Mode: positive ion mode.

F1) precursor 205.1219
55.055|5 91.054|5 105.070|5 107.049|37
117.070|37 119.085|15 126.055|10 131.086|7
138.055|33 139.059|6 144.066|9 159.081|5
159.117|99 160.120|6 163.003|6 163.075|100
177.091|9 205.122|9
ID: Composition C13H17O2+; not identified further. May be an in-source fragment. tR 188 s.
Fragment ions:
- m/z 55.055 C4H7+
- m/z 91.054 C7H7+
- m/z 105.070 C8H9+
- m/z 107.049 C7H7O+ (C6H10O lost)
- m/z 117.070 C9H9+ (C4H8O2 lost)
- m/z 119.085 C9H11+ (C4H6O2 lost)
- m/z 131.086 C10H11+ (C3H6O2 lost)
- m/z 159.081 C11H11O+ (C2H6O lost)
- m/z 159.117 C12H15+ (CH2O2 lost)
- m/z 163.075 C10H11O2+ (C3H6 lost)
- m/z 177.091 C11H13O2+ (C2H4 lost)
- m/z 205.122 precursor

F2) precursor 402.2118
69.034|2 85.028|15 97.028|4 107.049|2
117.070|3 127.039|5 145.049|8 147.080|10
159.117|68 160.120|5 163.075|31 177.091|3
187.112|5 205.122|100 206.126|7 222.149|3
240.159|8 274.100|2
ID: Ion C19H32NO8+, likely [M+NH4]+ of C19H28O8; structure open. tR 189 s.
Fragment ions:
- m/z 85.028 C4H5O2+
- m/z 97.028 C5H5O2+
- m/z 127.039 C6H7O3+
- m/z 145.049 C6H9O4+
- m/z 147.080 C10H11O+
- m/z 159.117 C12H15+
- m/z 163.075 C10H11O2+
- m/z 187.112 C13H15O+
- m/z 205.122 C13H17O2+
- m/z 240.159 C13H22NO3+

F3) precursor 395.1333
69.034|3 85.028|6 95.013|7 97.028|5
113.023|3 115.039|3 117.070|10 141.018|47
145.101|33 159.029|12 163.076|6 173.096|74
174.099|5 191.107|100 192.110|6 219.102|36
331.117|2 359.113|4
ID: Composition C19H23O9+; not identified further. tR 190 s.
Fragment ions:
- m/z 85.028 C4H5O2+
- m/z 95.013 C5H3O2+
- m/z 97.028 C5H5O2+
- m/z 117.070 C9H9+
- m/z 141.018 C6H5O4+
- m/z 145.101 C11H13+
- m/z 159.029 C6H7O5+
- m/z 163.076 C10H11O2+
- m/z 173.096 C12H13O+
- m/z 191.107 C12H15O2+
- m/z 219.102 C13H15O3+

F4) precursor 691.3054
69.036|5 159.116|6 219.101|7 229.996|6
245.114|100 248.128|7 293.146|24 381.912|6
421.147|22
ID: Not annotated. tR 191 s.

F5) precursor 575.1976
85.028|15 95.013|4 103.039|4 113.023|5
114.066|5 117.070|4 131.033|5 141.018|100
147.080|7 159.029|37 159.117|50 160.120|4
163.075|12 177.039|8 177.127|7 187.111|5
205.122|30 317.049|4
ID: Ion C25H35O15+, likely [M+H]+ of C25H34O15; structure open. tR 193 s.
Fragment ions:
- m/z 85.028 C4H5O2+
- m/z 95.013 C5H3O2+
- m/z 103.039 C4H7O3+
- m/z 113.023 C5H5O3+
- m/z 131.033 C5H7O4+
- m/z 141.018 C6H5O4+
- m/z 147.080 C10H11O+
- m/z 159.029 C6H7O5+
- m/z 159.117 C12H15+
- m/z 163.075 C10H11O2+
- m/z 177.039 C6H9O6+
- m/z 177.127 C12H17O+
- m/z 187.111 C13H15O+
- m/z 205.122 C13H17O2+
- m/z 317.049 C12H13O10+

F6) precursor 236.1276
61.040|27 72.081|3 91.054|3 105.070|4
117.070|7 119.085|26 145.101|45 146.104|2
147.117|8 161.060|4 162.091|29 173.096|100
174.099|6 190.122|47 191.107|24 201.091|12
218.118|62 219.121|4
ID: Ion C13H18NO3+, likely [M+H]+ of C13H17NO3; structure open. tR 193 s.
Fragment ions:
- m/z 117.070 C9H9+
- m/z 119.085 C9H11+
- m/z 145.101 C11H13+ (C2H5NO3 lost)
- m/z 147.117 C11H15+ (C2H3NO3 lost)
- m/z 162.091 C10H12NO+ (C3H6O2 lost)
- m/z 173.096 C12H13O+ (CH5NO2 lost)
- m/z 190.122 C12H16NO+ (CH2O2 lost)
- m/z 191.107 C12H15O2+ (CH3NO lost)
- m/z 201.091 C13H13O2+ (H2O + NH3 lost)
- m/z 218.118 C13H16NO2+ (H2O lost)

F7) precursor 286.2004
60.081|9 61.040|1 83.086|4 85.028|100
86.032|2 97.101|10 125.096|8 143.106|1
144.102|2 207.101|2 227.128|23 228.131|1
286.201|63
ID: Composition C15H28NO4+; not identified further. Likely class: Fatty Acyls. tR 194 s.
Fragment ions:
- m/z 60.081 C3H10N+
- m/z 85.028 C4H5O2+
- m/z 97.101 C7H13+
- m/z 125.096 C8H13O+
- m/z 227.128 C12H19O4+ (C3H9N lost)
- m/z 286.201 precursor

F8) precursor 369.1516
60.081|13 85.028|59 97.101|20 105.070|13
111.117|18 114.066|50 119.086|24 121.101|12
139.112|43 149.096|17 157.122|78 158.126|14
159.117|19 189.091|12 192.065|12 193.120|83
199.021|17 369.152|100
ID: Ion C16H26NaO8+, likely [M+Na]+ of C16H26O8; structure open. tR 194 s.
Fragment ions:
- m/z 85.028 C4H5O2+
- m/z 97.101 C7H13+
- m/z 105.070 C8H9+
- m/z 111.117 C8H15+
- m/z 119.086 C9H11+
- m/z 121.101 C9H13+
- m/z 139.112 C9H15O+
- m/z 149.096 C10H13O+
- m/z 157.122 C9H17O2+
- m/z 159.117 C12H15+
- m/z 189.091 C12H13O2+
- m/z 193.120 C10H18NaO2+
- m/z 199.021 C6H8NaO6+
- m/z 369.152 precursor

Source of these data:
Species: Homo sapiens
Instrument: Q Exactive
Preparation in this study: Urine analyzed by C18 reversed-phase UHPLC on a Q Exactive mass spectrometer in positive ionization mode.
Material: urine
Method: C18 RP-UHPLC positive mode, Q Exactive
Clinical group: healthy
Study: SEED Grants - - Urine
